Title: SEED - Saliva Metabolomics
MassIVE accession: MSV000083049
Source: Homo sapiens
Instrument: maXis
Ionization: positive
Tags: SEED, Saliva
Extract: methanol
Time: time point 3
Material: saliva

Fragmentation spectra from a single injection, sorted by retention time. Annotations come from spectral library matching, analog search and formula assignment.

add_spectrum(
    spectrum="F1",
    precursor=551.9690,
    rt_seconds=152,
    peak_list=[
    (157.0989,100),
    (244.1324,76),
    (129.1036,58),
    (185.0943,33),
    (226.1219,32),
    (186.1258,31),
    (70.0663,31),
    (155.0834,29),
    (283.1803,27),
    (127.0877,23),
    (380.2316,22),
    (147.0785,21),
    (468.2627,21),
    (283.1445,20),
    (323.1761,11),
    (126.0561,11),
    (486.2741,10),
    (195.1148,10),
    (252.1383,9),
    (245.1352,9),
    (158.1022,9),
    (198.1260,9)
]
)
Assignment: Unassigned.

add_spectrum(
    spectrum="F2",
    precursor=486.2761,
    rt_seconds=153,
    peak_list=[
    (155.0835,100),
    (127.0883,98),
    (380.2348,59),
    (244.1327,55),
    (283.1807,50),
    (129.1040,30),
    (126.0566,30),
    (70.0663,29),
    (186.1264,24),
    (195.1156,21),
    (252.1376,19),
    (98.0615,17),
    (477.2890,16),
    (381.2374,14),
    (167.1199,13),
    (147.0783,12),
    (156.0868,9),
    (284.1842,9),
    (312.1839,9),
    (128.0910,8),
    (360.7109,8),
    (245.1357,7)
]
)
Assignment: Not annotated.

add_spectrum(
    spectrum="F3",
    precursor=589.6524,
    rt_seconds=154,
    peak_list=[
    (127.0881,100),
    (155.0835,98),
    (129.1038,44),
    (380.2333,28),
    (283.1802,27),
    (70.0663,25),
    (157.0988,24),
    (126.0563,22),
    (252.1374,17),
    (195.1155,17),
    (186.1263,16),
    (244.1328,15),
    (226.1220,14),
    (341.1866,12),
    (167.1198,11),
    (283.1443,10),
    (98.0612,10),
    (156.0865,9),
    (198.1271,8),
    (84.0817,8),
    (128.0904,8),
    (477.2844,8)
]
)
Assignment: No confident match or formula.

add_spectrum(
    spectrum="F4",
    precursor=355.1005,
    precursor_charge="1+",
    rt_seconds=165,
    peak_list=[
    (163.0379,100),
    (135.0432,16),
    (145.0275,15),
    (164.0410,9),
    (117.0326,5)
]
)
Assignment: Putatively Chlorogenic Acid (C16H18O9, [M+H]+): O=C(C=Cc1ccc(O)c(O)c1)OC1CC(O)(C(=O)O)CC(O)C1O The spectrum does not separate it from Cryptochlorogenic acid (O=C(C=Cc1ccc(O)c(O)c1)OC1C(O)CC(O)(C(=O)O)CC1O).

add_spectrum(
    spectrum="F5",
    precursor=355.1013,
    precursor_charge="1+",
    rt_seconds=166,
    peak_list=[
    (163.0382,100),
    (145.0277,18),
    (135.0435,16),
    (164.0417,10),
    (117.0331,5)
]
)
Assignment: [M+H]+ of Chlorogenic Acid (C16H18O9); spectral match. O=C(C=Cc1ccc(O)c(O)c1)OC1CC(O)(C(=O)O)CC(O)C1O The spectrum does not separate it from Cryptochlorogenic acid (O=C(C=Cc1ccc(O)c(O)c1)OC1C(O)CC(O)(C(=O)O)CC1O). Compound class: Organic oxygen compounds > Organooxygen compounds.

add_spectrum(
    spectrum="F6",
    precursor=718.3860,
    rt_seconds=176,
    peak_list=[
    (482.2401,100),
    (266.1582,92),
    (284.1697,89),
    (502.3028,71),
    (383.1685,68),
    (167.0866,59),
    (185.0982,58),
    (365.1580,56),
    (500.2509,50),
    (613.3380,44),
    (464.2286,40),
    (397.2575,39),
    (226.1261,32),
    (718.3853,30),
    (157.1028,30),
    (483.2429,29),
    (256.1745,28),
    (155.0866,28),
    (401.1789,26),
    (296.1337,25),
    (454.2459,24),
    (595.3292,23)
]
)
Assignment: Not annotated.

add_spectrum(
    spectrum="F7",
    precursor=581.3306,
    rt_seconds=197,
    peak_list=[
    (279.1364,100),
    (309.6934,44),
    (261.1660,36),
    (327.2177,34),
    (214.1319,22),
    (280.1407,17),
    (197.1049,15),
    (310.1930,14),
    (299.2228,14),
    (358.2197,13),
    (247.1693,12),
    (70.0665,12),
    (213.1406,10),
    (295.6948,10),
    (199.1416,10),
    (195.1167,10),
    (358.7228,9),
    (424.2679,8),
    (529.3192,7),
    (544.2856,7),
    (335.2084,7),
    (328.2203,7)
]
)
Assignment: No annotation.

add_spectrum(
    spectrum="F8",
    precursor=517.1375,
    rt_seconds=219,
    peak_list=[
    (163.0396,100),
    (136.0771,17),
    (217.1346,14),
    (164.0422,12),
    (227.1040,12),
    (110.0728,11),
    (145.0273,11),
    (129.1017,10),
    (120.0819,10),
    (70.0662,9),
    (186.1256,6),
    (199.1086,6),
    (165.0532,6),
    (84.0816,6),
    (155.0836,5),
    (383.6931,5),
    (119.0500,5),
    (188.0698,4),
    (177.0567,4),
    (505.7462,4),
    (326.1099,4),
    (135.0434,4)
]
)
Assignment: No annotation.

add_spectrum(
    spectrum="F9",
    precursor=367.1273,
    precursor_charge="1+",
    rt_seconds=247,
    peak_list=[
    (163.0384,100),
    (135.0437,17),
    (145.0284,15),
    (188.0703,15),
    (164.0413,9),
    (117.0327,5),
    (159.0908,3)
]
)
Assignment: Level 2: N-Caffeoyltryptophan | C20H18N2O5 | [M+H]+ | O=C(C=Cc1ccc(O)c(O)c1)NC(Cc1c[nH]c2ccccc12)C(=O)O. Belongs to Organic acids and derivatives / Carboxylic acids and derivatives.

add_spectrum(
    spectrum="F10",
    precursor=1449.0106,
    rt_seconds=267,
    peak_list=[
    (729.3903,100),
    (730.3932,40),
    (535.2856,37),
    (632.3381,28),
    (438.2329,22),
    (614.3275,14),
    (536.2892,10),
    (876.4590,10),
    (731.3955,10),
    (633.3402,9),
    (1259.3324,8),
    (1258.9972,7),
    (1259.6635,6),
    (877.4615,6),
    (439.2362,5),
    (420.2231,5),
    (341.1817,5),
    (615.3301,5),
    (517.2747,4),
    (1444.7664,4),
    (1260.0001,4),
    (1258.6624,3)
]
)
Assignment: Not annotated.

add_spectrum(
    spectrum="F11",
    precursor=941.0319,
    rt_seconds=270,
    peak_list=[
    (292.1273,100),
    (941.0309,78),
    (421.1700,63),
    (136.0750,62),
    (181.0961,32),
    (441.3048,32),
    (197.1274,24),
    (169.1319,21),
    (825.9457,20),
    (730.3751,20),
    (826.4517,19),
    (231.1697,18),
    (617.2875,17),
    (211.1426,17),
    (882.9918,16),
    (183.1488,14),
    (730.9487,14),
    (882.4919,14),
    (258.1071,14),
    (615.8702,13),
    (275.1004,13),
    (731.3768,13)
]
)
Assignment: Not annotated.

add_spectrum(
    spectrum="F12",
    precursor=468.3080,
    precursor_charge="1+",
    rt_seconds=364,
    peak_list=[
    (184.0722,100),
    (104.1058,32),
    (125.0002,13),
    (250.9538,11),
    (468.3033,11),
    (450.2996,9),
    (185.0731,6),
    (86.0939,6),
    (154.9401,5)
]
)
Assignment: LPC 14:0, C22H46NO7P, [M+H]+; lysophosphatidylcholine by its class-specific fragments.

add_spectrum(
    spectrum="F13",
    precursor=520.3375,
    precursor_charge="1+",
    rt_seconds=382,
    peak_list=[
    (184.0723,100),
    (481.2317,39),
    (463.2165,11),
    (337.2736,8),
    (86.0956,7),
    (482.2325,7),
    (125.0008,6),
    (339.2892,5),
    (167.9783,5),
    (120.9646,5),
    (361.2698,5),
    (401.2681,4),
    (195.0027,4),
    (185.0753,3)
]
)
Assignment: Likely formula C26H50NO7P ([M+H]+, ion C26H51NO7P+). Class: Glycerophospholipids. Estimated probability 0.92.

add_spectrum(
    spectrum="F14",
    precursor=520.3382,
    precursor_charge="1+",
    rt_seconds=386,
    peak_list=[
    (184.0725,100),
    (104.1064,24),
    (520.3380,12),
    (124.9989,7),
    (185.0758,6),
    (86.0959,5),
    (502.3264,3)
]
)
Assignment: Fragments are those of a lysophosphatidylcholine. Mass fits LPC 18:2, C26H50NO7P, as [M+H]+.

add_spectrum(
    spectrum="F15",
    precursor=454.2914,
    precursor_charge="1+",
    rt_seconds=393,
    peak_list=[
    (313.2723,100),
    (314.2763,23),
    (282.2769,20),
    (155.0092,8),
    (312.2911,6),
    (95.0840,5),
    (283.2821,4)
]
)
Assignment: Lipid: LPE 16:0 (C21H44NO7P, [M+H]+). Branching and the place of the chain on the backbone are not determined.

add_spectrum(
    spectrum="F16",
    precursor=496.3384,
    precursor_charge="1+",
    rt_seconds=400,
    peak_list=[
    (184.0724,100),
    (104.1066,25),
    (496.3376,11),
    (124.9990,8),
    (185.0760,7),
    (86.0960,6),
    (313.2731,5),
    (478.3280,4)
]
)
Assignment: LPC 16:0, C24H50NO7P, [M+H]+; lysophosphatidylcholine by its class-specific fragments.

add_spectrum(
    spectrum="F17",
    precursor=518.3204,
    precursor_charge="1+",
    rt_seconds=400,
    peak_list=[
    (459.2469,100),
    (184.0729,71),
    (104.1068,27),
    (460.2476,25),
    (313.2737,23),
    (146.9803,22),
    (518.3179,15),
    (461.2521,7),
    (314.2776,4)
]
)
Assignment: C24H50NO7P, [M+Na]+: LPC 16:0 or an isomer (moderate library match). Belongs to lysophosphatidylcholine.

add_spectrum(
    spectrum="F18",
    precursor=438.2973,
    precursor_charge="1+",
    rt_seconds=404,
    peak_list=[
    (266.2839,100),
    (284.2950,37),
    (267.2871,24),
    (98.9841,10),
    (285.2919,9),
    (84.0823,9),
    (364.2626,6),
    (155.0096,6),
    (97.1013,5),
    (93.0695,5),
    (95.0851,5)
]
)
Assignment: [M+H]+ of LPE O-16:1, C21H44NO6P; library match, given at the level the spectrum supports. Compound class: ether lysophosphatidylethanolamine.

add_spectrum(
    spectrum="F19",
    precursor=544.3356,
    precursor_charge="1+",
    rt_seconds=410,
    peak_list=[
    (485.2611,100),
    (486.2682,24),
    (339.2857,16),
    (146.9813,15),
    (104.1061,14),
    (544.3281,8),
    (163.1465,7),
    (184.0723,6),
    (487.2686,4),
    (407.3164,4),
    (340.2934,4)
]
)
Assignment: Likely formula C26H52NO7P ([M+Na]+, ion C26H52NNaO7P+). Class: Glycerophospholipids. Estimated probability 0.98.

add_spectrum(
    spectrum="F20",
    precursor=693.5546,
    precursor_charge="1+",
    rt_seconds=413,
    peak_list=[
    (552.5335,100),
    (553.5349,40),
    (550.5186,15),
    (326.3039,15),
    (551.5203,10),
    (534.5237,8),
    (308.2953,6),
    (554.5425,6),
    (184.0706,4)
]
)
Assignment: Lipid PE-Cer 35:0;O3 (C37H77N2O7P, [M+H]+); chains and positions are not fixed. Estimated probability 0.91.

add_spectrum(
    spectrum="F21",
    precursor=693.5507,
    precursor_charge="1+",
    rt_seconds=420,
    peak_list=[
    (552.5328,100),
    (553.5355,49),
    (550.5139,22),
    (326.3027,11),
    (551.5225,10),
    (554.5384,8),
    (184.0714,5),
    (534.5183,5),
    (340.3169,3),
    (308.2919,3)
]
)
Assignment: Ion formula C37H78N2O7P+; adduct and structure open. Class: Organic phosphoric acids and derivatives. Estimated probability 0.92.

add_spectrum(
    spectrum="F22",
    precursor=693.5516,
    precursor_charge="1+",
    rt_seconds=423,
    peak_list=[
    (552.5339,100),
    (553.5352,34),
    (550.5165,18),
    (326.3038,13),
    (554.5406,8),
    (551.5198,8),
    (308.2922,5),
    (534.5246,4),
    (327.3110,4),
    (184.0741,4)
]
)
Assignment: Lipid PE-Cer 35:0;O3 (C37H77N2O7P, [M+H]+); chains and positions are not fixed. Estimated probability 0.91.

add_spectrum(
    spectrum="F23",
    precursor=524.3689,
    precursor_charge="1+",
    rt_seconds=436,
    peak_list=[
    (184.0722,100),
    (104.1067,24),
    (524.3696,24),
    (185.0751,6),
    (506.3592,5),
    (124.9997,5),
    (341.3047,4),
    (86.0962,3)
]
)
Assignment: Level 3: LPC 18:0 | C26H54NO7P | [M+H]+. Branching and the place of the chain on the backbone are not determined.

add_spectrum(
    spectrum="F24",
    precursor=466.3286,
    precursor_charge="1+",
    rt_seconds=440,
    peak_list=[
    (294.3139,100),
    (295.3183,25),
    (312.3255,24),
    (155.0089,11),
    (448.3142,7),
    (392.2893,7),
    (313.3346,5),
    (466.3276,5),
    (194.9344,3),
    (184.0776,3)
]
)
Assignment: Likely formula C23H48NO6P ([M+H]+, ion C23H49NO6P+). Class: Glycerophospholipids. Estimated probability 0.98.
Possible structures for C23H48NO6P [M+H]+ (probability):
0.09 CCCCCCCCC=CCCCCCCCCNCCOP(=O)(O)OCC(O)CO (in silico)
0.91 other

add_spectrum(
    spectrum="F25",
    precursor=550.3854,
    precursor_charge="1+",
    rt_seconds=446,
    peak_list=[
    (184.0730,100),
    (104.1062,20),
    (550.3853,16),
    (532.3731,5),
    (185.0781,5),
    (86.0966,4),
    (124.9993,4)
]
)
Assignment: [M+H]+ of LPC 20:1, C28H56NO7P (rule-based lipid annotation).
